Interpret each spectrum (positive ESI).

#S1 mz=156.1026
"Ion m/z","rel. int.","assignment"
"156.1027","100","C8H14NO2+ precursor"
"138.0924","92","C8H12NO+"
"95.0620","16",""
"87.0456","13","C4H7O2+"
"110.0965","12","C7H12N+"
"120.0822","12","C8H10N+"
"109.0771","12",""
"70.0669","11","C4H8N+"
"139.0955","10",""
"69.0359","5",""
"137.0720","4",""
"118.9220","3",""
Which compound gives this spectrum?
C8H14NO2+; most likely C8H13NO2 as [M+H]+. No structure assigned. Retention time: 0.2 min.
Possible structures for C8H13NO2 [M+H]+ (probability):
  Laburninic acid, O=C(O)C1CCN2CCCC12: 0.32
  not listed: 0.68

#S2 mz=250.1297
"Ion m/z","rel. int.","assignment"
"186.1130","100","C9H16NO3+"
"168.1034","37","C9H14NO2+"
"131.0596","24",""
"214.1077","16","C10H16NO4+"
"136.0625","16","C4H10NO4+"
"153.0420","13","C4H9O6+"
"187.1167","13",""
"232.1189","11","C10H18NO5+"
"114.0923","10","C6H12NO+"
"137.0464","9","C4H9O5+"
"84.0834","9",""
"72.0823","7","C4H10N+"
"166.0873","7","C9H12NO2+"
"230.1389","7",""
"87.0323","6",""
"150.0959","5",""
"142.0870","5","C7H12NO2+"
"204.1252","4","C9H18NO4+"
What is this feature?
C10H20NO6+; most likely C10H19NO6 as [M+H]+. No structure assigned. Retention time: 0.3 min.
Possible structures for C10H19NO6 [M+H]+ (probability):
  CC(C)C(NCC(=O)C(O)C(O)CO)C(=O)O: 0.30
  O=C(O)CCCCNCC1(O)OCC(O)C1O: 0.08
  not listed: 0.62

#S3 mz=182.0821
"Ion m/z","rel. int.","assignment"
"91.0556","100","C7H7+ benzyl/tropylium"
"136.0766","57","C8H10NO+ tyrosine immonium"
"119.0501","54","C8H7O+"
"95.0505","38","C6H7O+ from *c1ccc(O)cc1"
"123.0449","37",""
"107.0494","13","C7H7O+ hydroxybenzyl"
"120.0525","7",""
"108.0837","6",""
"147.0447","5","C9H7O2+"
"148.0439","4",""
"118.0648","4","C8H8N+"
"137.0804","4",""
"92.0587","4",""
"124.0487","4",""
"97.9699","3",""
"165.0560","3","C9H9O3+"
"121.0658","3","C8H9O+"
Best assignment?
[M+H]+, C9H11NO3, NC(Cc1ccc(O)cc1)C(=O)O, Tyrosine [level 2]. Retention time: 0.3 min.

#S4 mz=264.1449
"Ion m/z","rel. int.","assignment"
"200.1290","100","C10H18NO3+"
"182.1186","24","C10H16NO2+"
"131.0587","17",""
"228.1244","17","C11H18NO4+"
"87.0325","12",""
"166.0854","11",""
"246.1337","8","C11H20NO5+"
"128.1080","8","C7H14NO+"
"201.1321","8",""
"86.0977","7","C5H12N+"
"150.0561","7","C8H8NO2+"
"114.0557","5","C5H8NO2+"
"98.0979","5","C6H12N+"
"144.0672","4","C6H10NO3+"
"126.0558","4",""
"218.1391","3",""
"85.0291","3",""
Best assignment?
C11H22NO6+; most likely C11H21NO6 as [M+H]+. No structure assigned. Retention time: 0.4 min.
Possible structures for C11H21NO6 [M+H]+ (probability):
  CC(C)CC(NCC(=O)C(O)C(O)CO)C(=O)O: 0.19
  CC(C)CC(NCC1(O)OCC(O)C1O)C(=O)O (in silico): 0.16
  not listed: 0.65

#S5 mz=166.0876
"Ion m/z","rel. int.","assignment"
"120.0818","100","C8H10N+ phenylalanine immonium"
"103.0553","69","C8H7+"
"121.0853","11",""
"91.0557","11","C7H7+ benzyl/tropylium"
"93.0704","9","C7H9+ from *Cc1ccccc1"
"84.9610","7",""
"104.0601","4",""
"79.0571","4",""
"119.0746","3",""
Best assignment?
C9H11NO2, seen as [M+H]+. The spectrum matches Phenylalanine, c1ccccc1CC(N)C(=O)O (MSI level 2). Retention time: 0.5 min.

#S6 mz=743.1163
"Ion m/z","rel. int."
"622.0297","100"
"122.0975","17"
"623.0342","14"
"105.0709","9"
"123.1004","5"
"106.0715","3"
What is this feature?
No annotation. Retention time: 0.8 min.

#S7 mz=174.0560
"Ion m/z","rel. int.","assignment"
"128.0505","100","C9H6N+"
"146.0606","48","C9H8NO+"
"129.0526","11",""
"147.0640","4",""
Which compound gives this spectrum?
The ion is C10H8NO2+. Retention time: 1.4 min.
Possible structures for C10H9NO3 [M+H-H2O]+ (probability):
  (2-oxo-2,3-dihydro-1H-indol-3-yl)acetic acid, O=C(O)CC1C(O)=Nc2ccccc21: 0.30
  not listed: 0.70

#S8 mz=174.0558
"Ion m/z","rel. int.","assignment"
"128.0507","100","C9H6N+"
"146.0608","44","C9H8NO+"
"129.0521","11",""
"147.0647","5",""
Identity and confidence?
The ion is C10H8NO2+. Class: Indoles and derivatives. Retention time: 1.4 min.
Possible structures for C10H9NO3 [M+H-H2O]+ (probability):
  (2-oxo-2,3-dihydro-1H-indol-3-yl)acetic acid, O=C(O)CC1C(O)=Nc2ccccc21: 0.30
  not listed: 0.70

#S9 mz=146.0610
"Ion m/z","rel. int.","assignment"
"128.0508","100","C9H6N+"
"146.0612","32","C9H8NO+ precursor"
"129.0515","20",""
"119.0514","3",""
Identity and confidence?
The ion is C9H8NO+. Retention time: 3.0 min.

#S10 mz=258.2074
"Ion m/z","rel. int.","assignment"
"240.1969","100","C14H26NO2+"
"222.1859","46","C14H24NO+"
"258.2067","43","C14H28NO3+ precursor"
"241.1990","20",""
"131.0012","4",""
"223.1901","3",""
What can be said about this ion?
C14H28NO3+; most likely C14H27NO3 as [M+H]+. No structure assigned. Retention time: 3.0 min.
Possible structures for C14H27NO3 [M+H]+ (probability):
  CC1NC(CCCCCCCC(=O)O)CCC1O: 0.21
  not listed: 0.79

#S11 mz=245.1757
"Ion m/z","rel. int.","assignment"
"107.0866","100","C8H11+"
"163.1489","84","C12H19+"
"121.1025","45","C9H13+"
"93.0716","32","C7H9+"
"95.0861","19","C7H11+"
"109.1029","15","C8H13+"
"153.0925","15",""
"135.1175","14","C10H15+"
"81.0711","12","C6H9+"
"79.0558","10","C6H7+"
"164.1533","10",""
"123.1169","10","C9H15+"
"139.0760","10",""
"91.0561","9","C7H7+"
"111.0813","9","C7H11O+"
"191.1439","9","C13H19O+"
"108.0904","8",""
"125.0611","8","C7H9O2+"
Annotation?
C13H25O4+; most likely C13H24O4 as [M+H]+. No structure assigned. Retention time: 3.2 min.

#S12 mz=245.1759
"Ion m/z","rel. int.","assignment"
"107.0867","100","C8H11+"
"163.1497","91","C12H19+"
"121.1014","48","C9H13+"
"93.0718","39","C7H9+"
"109.1031","22","C8H13+"
"95.0875","20","C7H11+"
"111.0804","17","C7H11O+"
"91.0560","16","C7H7+"
"153.0935","15",""
"81.0716","15","C6H9+"
"135.1167","15","C10H15+"
"209.1551","14","C13H21O2+"
"79.0564","11","C6H7+"
"108.0902","11",""
"197.0134","10",""
"125.0952","10",""
"122.1056","10",""
"105.0724","9","C8H9+"
Which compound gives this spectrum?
C13H25O4+; most likely C13H24O4 as [M+H]+. No structure assigned. Retention time: 3.3 min.

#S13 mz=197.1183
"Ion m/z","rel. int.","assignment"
"133.1027","100","C10H13+"
"105.0710","96","C8H9+"
"91.0553","77","C7H7+"
"179.1073","40","C11H15O2+"
"107.0876","25","C8H11+"
"119.0860","21","C9H11+"
"135.1174","21","C10H15+"
"161.0973","18","C11H13O+"
"134.1053","12",""
"197.1178","12","C11H17O3+ precursor"
"79.0554","10","C6H7+"
"109.1014","10","C8H13+"
"106.0755","9",""
"135.0859","9",""
"93.0713","8","C7H9+"
"146.0725","8",""
"121.0658","8","C8H9O+"
"137.0616","7","C8H9O2+"
What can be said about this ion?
Level 3: C11H16O3 | [M+H]+ | Loliolide or isomer | CC1(C)CC(O)CC2(C)OC(=O)C=C12. Retention time: 3.3 min.

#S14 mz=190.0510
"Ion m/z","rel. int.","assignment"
"144.0450","100","C9H6NO+"
"116.0505","74","C8H6N+"
"162.0562","64","C9H8NO2+"
"117.0537","8",""
"89.0391","7","C7H5+"
"145.0489","6",""
"163.0587","6",""
What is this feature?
Level 2: Kynurenic acid | C10H7NO3 | [M+H]+ | O=C(O)c1cc(=O)c2ccccc2[nH]1 Stereochemistry is not determined. Retention time: 3.4 min.

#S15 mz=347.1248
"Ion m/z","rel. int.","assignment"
"311.1032","100","C17H15N2O4+"
"329.1141","88","C17H17N2O5+"
"283.1080","50","C16H15N2O3+"
"255.0768","31","C14H11N2O3+"
"312.1074","24",""
"269.0914","23",""
"293.0932","20","C17H13N2O3+"
"347.1267","16","C17H19N2O6+ precursor"
"255.1146","14","C15H15N2O2+"
"284.1089","14",""
"330.1173","13",""
"227.0815","13","C13H11N2O2+"
"229.0983","12","C13H13N2O2+"
"241.0996","12","C14H13N2O2+"
"265.0970","12",""
"301.1198","11","C16H17N2O4+"
"273.0891","11","C14H13N2O4+"
"257.0940","10","C14H13N2O3+"
What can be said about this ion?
C17H19N2O6+; most likely C17H18N2O6 as [M+H]+. No structure assigned. Retention time: 3.5 min.

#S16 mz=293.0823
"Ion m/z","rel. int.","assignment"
"247.0765","100","C17H11O2+"
"248.0793","19",""
"219.0809","14","C16H11O+"
"237.0932","11","C16H13O2+"
"265.0841","9",""
"253.0883","9",""
"211.0711","6",""
"275.0701","6","C18H11O3+"
"267.1035","5",""
"209.0400","5",""
"191.0850","5","C15H11+"
"277.0846","5",""
"123.0804","4",""
"155.0828","4",""
"231.0800","4","C17H11O+"
"249.0869","4",""
"165.0672","4",""
"131.0879","4",""
Best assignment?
The ion is C18H13O4+. Retention time: 3.5 min.
Possible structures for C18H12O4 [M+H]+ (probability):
  2,3-bis(4-hydroxyphenyl)cyclohexa-2,5-diene-1,4-dione, O=C1C=CC(=O)C(c2ccc(O)cc2)=C1c1ccc(O)cc1: 0.06
  4,5,9-trihydroxy-2-methylbenzo[b]fluoren-10-one, Cc1cc(O)c2c(c1)C=C1C(=O)c3c(O)cccc3C(O)=C12: 0.04
  not listed: 0.90

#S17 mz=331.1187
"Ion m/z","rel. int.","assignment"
"249.0914","100","C17H13O2+"
"225.0914","61","C15H13O2+"
"231.0811","38","C17H11O+"
"221.0968","27","C16H13O+"
"250.0951","19",""
"226.0945","10",""
"207.0813","10","C15H11O+"
"232.0860","9",""
"131.0503","6","C9H7O+"
"253.0845","6",""
"235.0748","5","C16H11O2+"
"107.0506","5","C7H7O+"
"222.1007","5",""
"267.1014","4",""
"210.0665","4",""
"263.0714","4",""
"203.0853","3",""
"179.0876","3",""
Best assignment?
C18H19O6+; most likely C18H18O6 as [M+H]+. No structure assigned. Retention time: 3.6 min.

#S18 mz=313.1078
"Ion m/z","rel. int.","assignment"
"249.0914","100","C17H13O2+"
"231.0813","46","C17H11O+"
"221.0971","31","C16H13O+"
"225.0917","21","C15H13O2+"
"250.0950","17",""
"232.0854","9",""
"235.0765","8","C16H11O2+"
"203.0860","6","C16H11+"
"263.0718","6","C17H11O3+"
"253.0865","5","C16H13O3+"
"207.0805","5","C15H11O+"
"222.1002","5",""
"219.0810","5","C16H11O+"
"131.0501","4","C9H7O+"
"226.0946","3",""
"107.0502","3",""
Identity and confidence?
C18H17O5+; most likely C18H16O5 as [M+H]+. No structure assigned. Retention time: 3.6 min.

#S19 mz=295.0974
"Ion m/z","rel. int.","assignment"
"231.0815","100","C17H11O+"
"249.0918","91","C17H13O2+"
"221.0970","58","C16H13O+"
"232.0846","19",""
"235.0764","18","C16H11O2+"
"203.0858","16","C16H11+"
"250.0964","16",""
"206.0740","12",""
"207.0826","10","C15H11O+"
"219.0816","10","C16H11O+"
"225.0926","10","C15H13O2+"
"263.0729","8","C17H11O3+"
"222.1001","8",""
"220.0864","7",""
"202.0811","6",""
"131.0499","5","C9H7O+"
"247.0778","4","C17H11O2+"
"193.1017","4","C15H13+"
Which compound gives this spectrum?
The ion is C18H15O4+. Retention time: 3.6 min.

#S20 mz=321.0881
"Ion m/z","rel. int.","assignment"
"321.0874","100","C18H13N2O4+ precursor"
"303.0776","28","C18H11N2O3+"
"275.0820","8","C17H11N2O2+"
"304.0718","7",""
"211.0746","7",""
"250.0865","6","C16H12NO2+"
"278.0824","6","C17H12NO3+"
"229.0772","5","C16H9N2+"
"239.0711","4","C15H11O3+"
"257.1289","2",""
"276.0854","2",""
"258.1177","2",""
"236.0731","2","C15H10NO2+"
"257.0706","2",""
"277.1021","2","C17H13N2O2+"
"220.0775","2","C15H10NO+"
"229.1342","2",""
"240.0741","2",""
Identity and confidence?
C18H13N2O4+; most likely C18H12N2O4 as [M+H]+. No structure assigned. Retention time: 3.7 min.

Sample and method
Sample origin: Ceratotherium simum simum
MS platform: maXis
Preparation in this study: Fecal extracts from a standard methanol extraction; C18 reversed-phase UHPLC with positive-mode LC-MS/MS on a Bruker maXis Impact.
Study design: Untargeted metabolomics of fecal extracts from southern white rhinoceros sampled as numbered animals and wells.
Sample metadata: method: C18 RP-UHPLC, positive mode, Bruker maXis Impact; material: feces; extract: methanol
Dataset: SD Zoo - TheWilds - Maxis
MassIVE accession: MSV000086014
